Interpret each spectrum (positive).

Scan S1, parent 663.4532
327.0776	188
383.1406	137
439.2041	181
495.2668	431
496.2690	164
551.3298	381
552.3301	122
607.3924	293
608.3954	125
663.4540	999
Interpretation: Putatively Tris(2,4-di-tert-butylphenyl)phosphate (C42H63O4P, [M+H]+): CC(C)(C)c1ccc(OP(=O)(Oc2ccc(C(C)(C)C)cc2C(C)(C)C)Oc2ccc(C(C)(C)C)cc2C(C)(C)C)c(C(C)(C)C)c1. Compound class: Organic acids and derivatives / Organic phosphoric acids and derivatives. RT 10.1 min.
Peak formulas, by exact mass: 663.4540 C42H64O4P+ (precursor) | 607.3924 C38H56O4P+ (C4H8 lost) | 551.3298 C34H48O4P+ | 495.2668 C30H40O4P+ | 439.2041 C26H32O4P+ | 383.1406 C22H24O4P+ | 327.0776 C18H16O4P+

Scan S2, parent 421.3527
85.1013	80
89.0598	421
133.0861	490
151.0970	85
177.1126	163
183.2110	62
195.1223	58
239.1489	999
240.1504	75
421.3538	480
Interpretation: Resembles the [M+H]+ spectrum of Laureth-5 (CCCCCCCCCCCCOCCOCCOCCOCCOCCO, m/z 407.3367); the precursor differs by +CH2. Ion C23H49O6+, neutral C23H48O6. Suggests one more CH2 (methylated form or homolog). RT 6.6 min.
Peak formulas, by exact mass: 421.3538 C23H49O6+ (precursor) | 239.1489 C10H23O6+ | 195.1223 C8H19O5+ | 183.2110 C13H27+ | 151.0970 C6H15O4+ | 85.1013 C6H13+

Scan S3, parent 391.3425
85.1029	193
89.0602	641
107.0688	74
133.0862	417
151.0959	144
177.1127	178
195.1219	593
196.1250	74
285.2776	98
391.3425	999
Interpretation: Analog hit: 3,6,9,12-Tetraoxatetracosan-1-ol | CCCCCCCCCCCCOCCOCCOCCOCCO | [M+H]+ | delta +28.0313 | +C2H4. That gives C22H46O5 ([M+H]+). Treat the relationship as a lead only. RT 7.2 min.
Peak formulas, by exact mass: 391.3425 C22H47O5+ (precursor) | 285.2776 C18H37O2+ | 195.1219 C8H19O5+ | 151.0959 C6H15O4+

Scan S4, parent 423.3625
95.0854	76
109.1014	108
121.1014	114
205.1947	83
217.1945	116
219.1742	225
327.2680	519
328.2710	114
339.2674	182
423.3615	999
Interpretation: Ion C30H47O+, likely [M+H]+ of C30H46O; structure open. (p = 0.85). RT 8.2 min.
Peak formulas, by exact mass: 423.3615 C30H47O+ (precursor) | 339.2674 C24H35O+ (C6H12 lost) | 327.2680 C23H35O+ (C7H12 lost) | 219.1742 C15H23O+ | 217.1945 C16H25+ | 205.1947 C15H25+ | 121.1014 C9H13+ | 109.1014 C8H13+ | 95.0854 C7H11+

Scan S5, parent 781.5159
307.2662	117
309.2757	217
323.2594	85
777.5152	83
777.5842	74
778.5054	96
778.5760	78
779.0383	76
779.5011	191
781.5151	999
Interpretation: No confident match or formula. RT 8.9 min.

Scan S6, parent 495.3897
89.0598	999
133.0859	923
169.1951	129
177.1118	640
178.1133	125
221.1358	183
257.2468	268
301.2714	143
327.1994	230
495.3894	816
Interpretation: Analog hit: Laureth-5 | CCCCCCCCCCCCOCCOCCOCCOCCOCCO | [M+H]+ | delta +88.0524 | +C4H8O2. Likely C26H54O8, observed as [M+H]+. The scaffold is a hypothesis. RT 6.5 min.
Peak formulas, by exact mass: 495.3894 C26H55O8+ (precursor) | 327.1994 C14H31O8+ | 257.2468 C16H33O2+ | 177.1118 C8H17O4+ | 169.1951 C12H25+ | 133.0859 C6H13O3+ | 89.0598 C4H9O2+

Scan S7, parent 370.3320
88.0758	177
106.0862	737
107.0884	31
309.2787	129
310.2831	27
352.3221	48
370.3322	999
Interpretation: Tentative: FA 18:1 amide of diethanolamine (C22H43NO3, [M+H]+). The chain is known only by its carbons and double bonds. Class: N-acyl amide. RT 6.6 min.
Peak formulas, by exact mass: 370.3322 C22H44NO3+ (precursor) | 352.3221 C22H42NO2+ (H2O lost) | 309.2787 C20H37O2+ (C2H7NO lost) | 106.0862 C4H12NO2+ | 88.0758 C4H10NO+

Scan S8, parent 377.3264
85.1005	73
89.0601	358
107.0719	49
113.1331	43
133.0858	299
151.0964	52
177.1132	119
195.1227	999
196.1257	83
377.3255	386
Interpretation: Ion C21H45O5+, likely [M+H]+ of C21H44O5; structure open. Likely class: Organooxygen compounds. (p = 0.99). RT 6.6 min.
Structure candidates for C21H44O5 [M+H]+, most likely first: 2-[2-[2-(2-tridecoxyethoxy)ethoxy]ethoxy]ethanol, CCCCCCCCCCCCCOCCOCCOCCOCCO (43%) | 2-[2-[2-[2-(11-methyldodecoxy)ethoxy]ethoxy]ethoxy]ethanol, CC(C)CCCCCCCCCCOCCOCCOCCOCCO (5%) | other (52%)
Peak formulas, by exact mass: 377.3255 C21H45O5+ (precursor) | 195.1227 C8H19O5+ | 151.0964 C6H15O4+ | 113.1331 C8H17+ | 85.1005 C6H13+

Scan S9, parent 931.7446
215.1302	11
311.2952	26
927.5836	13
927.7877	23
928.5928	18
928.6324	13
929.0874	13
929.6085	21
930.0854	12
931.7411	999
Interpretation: Not annotated. RT 8.3 min.

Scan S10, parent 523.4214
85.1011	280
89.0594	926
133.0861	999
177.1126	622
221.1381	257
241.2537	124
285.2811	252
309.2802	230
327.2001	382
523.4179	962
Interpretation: Ion C28H59O8+, likely [M+H]+ of C28H58O8; structure open. Likely class: Organooxygen compounds. (p = 0.95). RT 7.1 min.
Structure candidates for C28H58O8 [M+H]+, most likely first: CCCCCCCCCCCCCCOCCOCCOCCOCCOCCOCCOCCO (45%) | other (55%)
Peak formulas, by exact mass: 523.4179 C28H59O8+ (precursor) | 327.2001 C14H31O8+ | 85.1011 C6H13+

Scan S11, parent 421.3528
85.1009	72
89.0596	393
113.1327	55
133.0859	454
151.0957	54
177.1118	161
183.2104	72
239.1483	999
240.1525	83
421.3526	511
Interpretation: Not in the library, but it fragments like Laureth-5 (CCCCCCCCCCCCOCCOCCOCCOCCOCCO) offset by +14.0157 = +CH2. So [M+H]+ of C23H48O6. Suggests one more CH2 (methylated form or homolog). The scaffold is a hypothesis. RT 6.6 min.
Peak formulas, by exact mass: 421.3526 C23H49O6+ (precursor) | 239.1483 C10H23O6+ | 183.2104 C13H27+ | 151.0957 C6H15O4+ | 113.1327 C8H17+ | 85.1009 C6H13+

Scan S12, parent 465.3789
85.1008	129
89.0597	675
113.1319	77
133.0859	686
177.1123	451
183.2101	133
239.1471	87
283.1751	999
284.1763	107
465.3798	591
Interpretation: Ion C25H53O7+, likely [M+H]+ of C25H52O7; structure open. (p = 0.99). RT 6.6 min.
Structure candidates for C25H52O7 [M+H]+, most likely first: CCCCCCCCCCCCCOCCOCCOCCOCCOCCOCCO (34%) | CC(C)CCCCCCCCCCOCCOCCOCCOCCOCCOCCO (13%) | other (53%)
Peak formulas, by exact mass: 465.3798 C25H53O7+ (precursor) | 283.1751 C12H27O7+ | 183.2101 C13H27+ | 113.1319 C8H17+ | 85.1008 C6H13+

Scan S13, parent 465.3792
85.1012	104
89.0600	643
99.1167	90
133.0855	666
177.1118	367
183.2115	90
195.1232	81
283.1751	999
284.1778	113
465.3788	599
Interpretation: Ion C25H53O7+, likely [M+H]+ of C25H52O7; structure open. (p = 0.99). RT 6.6 min.
Structure candidates for C25H52O7 [M+H]+, most likely first: CCCCCCCCCCCCCOCCOCCOCCOCCOCCOCCO (34%) | CC(C)CCCCCCCCCCOCCOCCOCCOCCOCCOCCO (13%) | other (53%)
Peak formulas, by exact mass: 465.3788 C25H53O7+ (precursor) | 283.1751 C12H27O7+ | 195.1232 C8H19O5+ | 99.1167 C7H15+ | 85.1012 C6H13+

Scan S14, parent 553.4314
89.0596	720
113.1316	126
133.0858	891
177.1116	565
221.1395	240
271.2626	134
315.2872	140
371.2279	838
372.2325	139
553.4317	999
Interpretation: Ion C29H61O9+, likely [M+H]+ of C29H60O9; structure open. Likely class: Organooxygen compounds. (p = 0.98). RT 6.6 min.
Structure candidates for C29H60O9 [M+H]+, most likely first: CCCCCCCCCCCCCOCCOCCOCCOCCOCCOCCOCCOCCO (36%) | CC(C)CCCCCCCCCCOCCOCCOCCOCCOCCOCCOCCOCCO (5%) | other (59%)
Peak formulas, by exact mass: 553.4317 C29H61O9+ (precursor) | 371.2279 C16H35O9+ | 315.2872 C19H39O3+ | 271.2626 C17H35O2+ | 177.1116 C8H17O4+ | 133.0858 C6H13O3+ | 113.1316 C8H17+ | 89.0596 C4H9O2+

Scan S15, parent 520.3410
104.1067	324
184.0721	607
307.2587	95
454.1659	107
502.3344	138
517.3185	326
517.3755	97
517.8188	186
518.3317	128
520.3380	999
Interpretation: [M+H]+ of LPC 18:2, C26H50NO7P (rule-based lipid annotation). RT 5.9 min.
Peak formulas, by exact mass: 520.3380 C26H51NO7P+ (precursor) | 184.0721 C5H15NO4P+ | 104.1067 C5H14NO+

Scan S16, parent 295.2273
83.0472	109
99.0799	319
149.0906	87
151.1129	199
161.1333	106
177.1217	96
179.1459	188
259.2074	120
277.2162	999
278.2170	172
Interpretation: Ion formula C18H31O3+; adduct and structure open. (p = 1.00). RT 5.9 min.
Peak formulas, by exact mass: 277.2162 C18H29O2+ (H2O lost) | 99.0799 C6H11O+

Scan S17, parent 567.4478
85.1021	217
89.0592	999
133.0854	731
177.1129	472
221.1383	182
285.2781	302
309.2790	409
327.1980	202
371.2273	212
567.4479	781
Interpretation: Ion C30H63O9+, likely [M+H]+ of C30H62O9; structure open. Likely class: Organooxygen compounds. (p = 0.95). RT 7.1 min.
Structure candidates for C30H62O9 [M+H]+, most likely first: CCCCCCCCCCCCCCOCCOCCOCCOCCOCCOCCOCCOCCO (43%) | other (57%)
Peak formulas, by exact mass: 567.4479 C30H63O9+ (precursor) | 371.2273 C16H35O9+ | 309.2790 C20H37O2+ | 285.2781 C18H37O2+ | 221.1383 C10H21O5+ | 133.0854 C6H13O3+ | 89.0592 C4H9O2+

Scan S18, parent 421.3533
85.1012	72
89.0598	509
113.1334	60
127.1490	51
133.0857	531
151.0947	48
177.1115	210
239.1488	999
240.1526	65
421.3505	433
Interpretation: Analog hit: Laureth-5 | CCCCCCCCCCCCOCCOCCOCCOCCOCCO | [M+H]+ | delta +14.0157 | +CH2. That gives C23H48O6 ([M+H]+). Reads as one more CH2 (methylated form or homolog). RT 6.7 min.
Peak formulas, by exact mass: 421.3505 C23H49O6+ (precursor) | 239.1488 C10H23O6+ | 85.1012 C6H13+

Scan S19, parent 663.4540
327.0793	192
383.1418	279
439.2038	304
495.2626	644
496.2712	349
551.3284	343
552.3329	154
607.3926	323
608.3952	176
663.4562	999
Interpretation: Formula C42H63O4P, ion [M+H]+. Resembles Tris(2,4-di-tert-butylphenyl)phosphate (CC(C)(C)c1ccc(OP(=O)(Oc2ccc(C(C)(C)C)cc2C(C)(C)C)Oc2ccc(C(C)(C)C)cc2C(C)(C)C)c(C(C)(C)C)c1) but not peak for peak; possibly an isomer. Belongs to Organic acids and derivatives > Organic phosphoric acids and derivatives. RT 10.0 min.
Peak formulas, by exact mass: 663.4562 C42H64O4P+ (precursor) | 608.3952 C38H57O4P+• | 607.3926 C38H56O4P+ (C4H8 lost) | 551.3284 C34H48O4P+ | 496.2712 C30H41O4P+• | 495.2626 C30H40O4P+ | 439.2038 C26H32O4P+ | 383.1418 C22H24O4P+

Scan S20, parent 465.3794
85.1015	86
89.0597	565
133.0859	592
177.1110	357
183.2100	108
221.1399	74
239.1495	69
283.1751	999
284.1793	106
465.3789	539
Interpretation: Ion C25H53O7+, likely [M+H]+ of C25H52O7; structure open. (p = 0.99). RT 6.7 min.
Structure candidates for C25H52O7 [M+H]+, most likely first: CCCCCCCCCCCCCOCCOCCOCCOCCOCCOCCO (34%) | CC(C)CCCCCCCCCCOCCOCCOCCOCCOCCOCCO (13%) | other (53%)
Peak formulas, by exact mass: 465.3789 C25H53O7+ (precursor) | 283.1751 C12H27O7+ | 239.1495 C10H23O6+ | 183.2100 C13H27+ | 85.1015 C6H13+

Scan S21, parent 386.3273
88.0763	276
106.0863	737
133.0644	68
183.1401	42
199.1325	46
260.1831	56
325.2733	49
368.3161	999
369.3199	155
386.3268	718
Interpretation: Ion formula C22H44NO4+; adduct and structure open. Likely class: Fatty Acyls. (p = 1.00). RT 5.7 min.
Peak formulas, by exact mass: 386.3268 C22H44NO4+ (precursor) | 368.3161 C22H42NO3+ (H2O lost) | 325.2733 C20H37O3+ (C2H7NO lost) | 199.1325 C11H19O3+ | 133.0644 C9H9O+ | 106.0863 C4H12NO2+ | 88.0763 C4H10NO+

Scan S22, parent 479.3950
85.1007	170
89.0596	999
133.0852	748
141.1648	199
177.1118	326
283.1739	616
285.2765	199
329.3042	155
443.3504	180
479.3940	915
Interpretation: Ion C26H55O7+, likely [M+H]+ of C26H54O7; structure open. Likely class: Organooxygen compounds. (p = 0.95). RT 7.1 min.
Structure candidates for C26H54O7 [M+H]+, most likely first: 3,6,9,12,15,18-Hexaoxadotriacontan-1-ol, CCCCCCCCCCCCCCOCCOCCOCCOCCOCCOCCO (47%) | other (53%)
Peak formulas, by exact mass: 479.3940 C26H55O7+ (precursor) | 329.3042 C20H41O3+ | 283.1739 C12H27O7+ | 85.1007 C6H13+

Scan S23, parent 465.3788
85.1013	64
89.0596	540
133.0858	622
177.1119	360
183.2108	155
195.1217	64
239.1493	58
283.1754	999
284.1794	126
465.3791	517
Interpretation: Ion C25H53O7+, likely [M+H]+ of C25H52O7; structure open. (p = 0.99). RT 6.7 min.
Structure candidates for C25H52O7 [M+H]+, most likely first: CCCCCCCCCCCCCOCCOCCOCCOCCOCCOCCO (34%) | CC(C)CCCCCCCCCCOCCOCCOCCOCCOCCOCCO (13%) | other (53%)
Peak formulas, by exact mass: 465.3791 C25H53O7+ (precursor) | 283.1754 C12H27O7+ | 239.1493 C10H23O6+ | 195.1217 C8H19O5+ | 183.2108 C13H27+ | 85.1013 C6H13+

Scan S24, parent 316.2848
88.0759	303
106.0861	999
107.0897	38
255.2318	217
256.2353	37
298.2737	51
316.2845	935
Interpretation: Ion formula C18H38NO3+; adduct and structure open. Likely class: Fatty Acyls. (p = 1.00). RT 5.8 min.
Peak formulas, by exact mass: 316.2845 C18H38NO3+ (precursor) | 298.2737 C18H36NO2+ (H2O lost) | 255.2318 C16H31O2+ (C2H7NO lost) | 106.0861 C4H12NO2+ | 88.0759 C4H10NO+

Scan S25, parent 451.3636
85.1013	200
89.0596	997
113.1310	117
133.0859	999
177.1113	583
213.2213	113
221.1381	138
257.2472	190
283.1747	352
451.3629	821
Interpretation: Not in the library, but it fragments like Laureth-5 (CCCCCCCCCCCCOCCOCCOCCOCCOCCO) offset by +44.0262 = +C2H4O. So [M+H]+ of C24H50O7. The formula is firmer than the structure. RT 6.5 min.
Peak formulas, by exact mass: 451.3629 C24H51O7+ (precursor) | 283.1747 C12H27O7+ | 213.2213 C14H29O+ | 85.1013 C6H13+

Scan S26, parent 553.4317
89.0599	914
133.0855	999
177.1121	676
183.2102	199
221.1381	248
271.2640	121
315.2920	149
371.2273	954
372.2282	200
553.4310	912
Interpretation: Ion C29H61O9+, likely [M+H]+ of C29H60O9; structure open. Likely class: Organooxygen compounds. (p = 0.98). RT 6.7 min.
Structure candidates for C29H60O9 [M+H]+, most likely first: CCCCCCCCCCCCCOCCOCCOCCOCCOCCOCCOCCOCCO (36%) | CC(C)CCCCCCCCCCOCCOCCOCCOCCOCCOCCOCCOCCO (5%) | other (59%)
Peak formulas, by exact mass: 553.4310 C29H61O9+ (precursor) | 371.2273 C16H35O9+ | 271.2640 C17H35O2+ | 221.1381 C10H21O5+ | 183.2102 C13H27+ | 177.1121 C8H17O4+ | 133.0855 C6H13O3+ | 89.0599 C4H9O2+

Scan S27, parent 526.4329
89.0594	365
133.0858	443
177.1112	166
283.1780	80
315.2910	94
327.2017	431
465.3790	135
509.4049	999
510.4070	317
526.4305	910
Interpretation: Ion C27H60NO8+, likely [M+NH4]+ of C27H56O8; structure open. Likely class: Organooxygen compounds. (p = 0.91). RT 6.7 min.
Structure candidates for C27H56O8 [M+NH4]+, most likely first: CCCCCCCCCCCCCOCCOCCOCCOCCOCCOCCOCCO (23%) | CC(C)CCCCCCCCCCOCCOCCOCCOCCOCCOCCOCCO (16%) | other (61%)
Peak formulas, by exact mass: 526.4305 C27H60NO8+ (precursor) | 509.4049 C27H57O8+ (NH3 lost) | 465.3790 C25H53O7+ (C2H7NO lost) | 327.2017 C14H31O8+

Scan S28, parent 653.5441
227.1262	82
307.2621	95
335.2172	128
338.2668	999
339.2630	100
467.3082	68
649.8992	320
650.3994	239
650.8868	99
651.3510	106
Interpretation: Ion formula C36H74N2NaO6+; adduct and structure open. This ion alone may not settle the call. (p = 0.94). RT 5.8 min.
Peak formulas, by exact mass: 307.2621 C20H35O2+ | 227.1262 C12H19O4+

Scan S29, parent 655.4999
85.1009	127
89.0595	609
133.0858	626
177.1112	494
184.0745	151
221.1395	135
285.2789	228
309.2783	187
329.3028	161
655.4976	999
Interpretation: Ion C34H71O11+, likely [M+H]+ of C34H70O11; structure open. Likely class: Organooxygen compounds. (p = 0.95). RT 7.1 min.
Structure candidates for C34H70O11 [M+H]+, most likely first: CCCCCCCCCCCCCCOCCOCCOCCOCCOCCOCCOCCOCCOCCOCCO (47%) | other (53%)
Peak formulas, by exact mass: 655.4976 C34H71O11+ (precursor) | 329.3028 C20H41O3+ | 309.2783 C20H37O2+ | 285.2789 C18H37O2+ | 177.1112 C8H17O4+ | 133.0858 C6H13O3+ | 89.0595 C4H9O2+ | 85.1009 C6H13+

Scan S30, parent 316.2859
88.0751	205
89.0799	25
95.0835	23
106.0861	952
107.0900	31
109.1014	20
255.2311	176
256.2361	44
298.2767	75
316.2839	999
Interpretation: Ion formula C18H38NO3+; adduct and structure open. Likely class: Fatty Acyls. (p = 1.00). RT 5.8 min.
Peak formulas, by exact mass: 316.2839 C18H38NO3+ (precursor) | 255.2311 C16H31O2+ (C2H7NO lost) | 106.0861 C4H12NO2+ | 88.0751 C4H10NO+

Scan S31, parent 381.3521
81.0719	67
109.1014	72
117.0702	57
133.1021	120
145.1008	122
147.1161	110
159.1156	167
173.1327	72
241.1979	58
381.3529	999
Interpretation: Ion formula C28H45+; adduct and structure open. Likely class: Steroids and steroid derivatives. (p = 0.97). RT 8.0 min.
Peak formulas, by exact mass: 381.3529 C28H45+ (precursor) | 173.1327 C13H17+ | 159.1156 C12H15+ | 147.1161 C11H15+ | 145.1008 C11H13+ | 117.0702 C9H9+ | 109.1014 C8H13+

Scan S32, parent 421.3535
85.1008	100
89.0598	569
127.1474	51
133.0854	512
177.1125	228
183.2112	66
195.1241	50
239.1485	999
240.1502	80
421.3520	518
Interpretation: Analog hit: Laureth-5 | CCCCCCCCCCCCOCCOCCOCCOCCOCCO | [M+H]+ | delta +14.0157 | +CH2. Likely C23H48O6, observed as [M+H]+. Reads as one more CH2 (methylated form or homolog). RT 6.7 min.
Peak formulas, by exact mass: 421.3520 C23H49O6+ (precursor) | 239.1485 C10H23O6+ | 183.2112 C13H27+ | 127.1474 C9H19+ | 85.1008 C6H13+

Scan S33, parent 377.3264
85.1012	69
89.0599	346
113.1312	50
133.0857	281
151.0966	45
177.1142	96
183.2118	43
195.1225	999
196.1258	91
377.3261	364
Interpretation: Ion C21H45O5+, likely [M+H]+ of C21H44O5; structure open. Likely class: Organooxygen compounds. (p = 0.99). RT 6.6 min.
Structure candidates for C21H44O5 [M+H]+, most likely first: 2-[2-[2-(2-tridecoxyethoxy)ethoxy]ethoxy]ethanol, CCCCCCCCCCCCCOCCOCCOCCOCCO (43%) | 2-[2-[2-[2-(11-methyldodecoxy)ethoxy]ethoxy]ethoxy]ethanol, CC(C)CCCCCCCCCCOCCOCCOCCOCCO (5%) | other (52%)
Peak formulas, by exact mass: 377.3261 C21H45O5+ (precursor) | 195.1225 C8H19O5+ | 151.0966 C6H15O4+ | 85.1012 C6H13+

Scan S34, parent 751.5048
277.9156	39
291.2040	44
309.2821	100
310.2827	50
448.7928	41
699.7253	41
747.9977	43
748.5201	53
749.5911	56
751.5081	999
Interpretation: Unknown. RT 10.0 min.

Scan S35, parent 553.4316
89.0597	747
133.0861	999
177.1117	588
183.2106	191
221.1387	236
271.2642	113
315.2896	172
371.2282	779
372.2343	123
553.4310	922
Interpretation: Ion C29H61O9+, likely [M+H]+ of C29H60O9; structure open. Likely class: Organooxygen compounds. (p = 0.98). RT 6.7 min.
Structure candidates for C29H60O9 [M+H]+, most likely first: CCCCCCCCCCCCCOCCOCCOCCOCCOCCOCCOCCOCCO (36%) | CC(C)CCCCCCCCCCOCCOCCOCCOCCOCCOCCOCCOCCO (5%) | other (59%)
Peak formulas, by exact mass: 553.4310 C29H61O9+ (precursor) | 371.2282 C16H35O9+ | 315.2896 C19H39O3+ | 221.1387 C10H21O5+ | 183.2106 C13H27+ | 177.1117 C8H17O4+ | 133.0861 C6H13O3+ | 89.0597 C4H9O2+

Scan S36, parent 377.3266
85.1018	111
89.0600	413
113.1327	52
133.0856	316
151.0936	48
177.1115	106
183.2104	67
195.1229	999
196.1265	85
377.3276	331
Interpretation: Ion C21H45O5+, likely [M+H]+ of C21H44O5; structure open. Likely class: Organooxygen compounds. (p = 0.99). RT 6.6 min.
Structure candidates for C21H44O5 [M+H]+, most likely first: 2-[2-[2-(2-tridecoxyethoxy)ethoxy]ethoxy]ethanol, CCCCCCCCCCCCCOCCOCCOCCOCCO (43%) | 2-[2-[2-[2-(11-methyldodecoxy)ethoxy]ethoxy]ethoxy]ethanol, CC(C)CCCCCCCCCCOCCOCCOCCOCCO (5%) | other (52%)
Peak formulas, by exact mass: 377.3276 C21H45O5+ (precursor) | 195.1229 C8H19O5+ | 183.2104 C13H27+ | 113.1327 C8H17+ | 85.1018 C6H13+

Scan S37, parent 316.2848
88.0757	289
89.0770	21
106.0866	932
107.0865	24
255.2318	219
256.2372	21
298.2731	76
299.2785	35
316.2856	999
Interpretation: Ion formula C18H38NO3+; adduct and structure open. Likely class: Fatty Acyls. (p = 1.00). RT 5.8 min.
Peak formulas, by exact mass: 316.2856 C18H38NO3+ (precursor) | 298.2731 C18H36NO2+ (H2O lost) | 255.2318 C16H31O2+ (C2H7NO lost) | 106.0866 C4H12NO2+ | 88.0757 C4H10NO+

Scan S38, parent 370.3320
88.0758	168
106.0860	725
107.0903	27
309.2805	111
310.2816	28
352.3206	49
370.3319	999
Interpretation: Level 3: C22H43NO3 | [M+H]+ | FA 18:1 amide of diethanolamine or isomer. The chain is known only by its carbons and double bonds. Compound class: N-acyl amide. RT 6.6 min.
Peak formulas, by exact mass: 370.3319 C22H44NO3+ (precursor) | 352.3206 C22H42NO2+ (H2O lost) | 106.0860 C4H12NO2+ | 88.0758 C4H10NO+

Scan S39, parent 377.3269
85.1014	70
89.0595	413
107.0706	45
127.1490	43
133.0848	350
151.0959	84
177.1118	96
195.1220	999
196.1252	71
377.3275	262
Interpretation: Ion C21H45O5+, likely [M+H]+ of C21H44O5; structure open. Likely class: Organooxygen compounds. (p = 0.99). RT 6.7 min.
Structure candidates for C21H44O5 [M+H]+, most likely first: 2-[2-[2-(2-tridecoxyethoxy)ethoxy]ethoxy]ethanol, CCCCCCCCCCCCCOCCOCCOCCOCCO (43%) | 2-[2-[2-[2-(11-methyldodecoxy)ethoxy]ethoxy]ethoxy]ethanol, CC(C)CCCCCCCCCCOCCOCCOCCOCCO (5%) | other (52%)
Peak formulas, by exact mass: 377.3275 C21H45O5+ (precursor) | 195.1220 C8H19O5+ | 151.0959 C6H15O4+ | 107.0706 C4H11O3+ | 85.1014 C6H13+
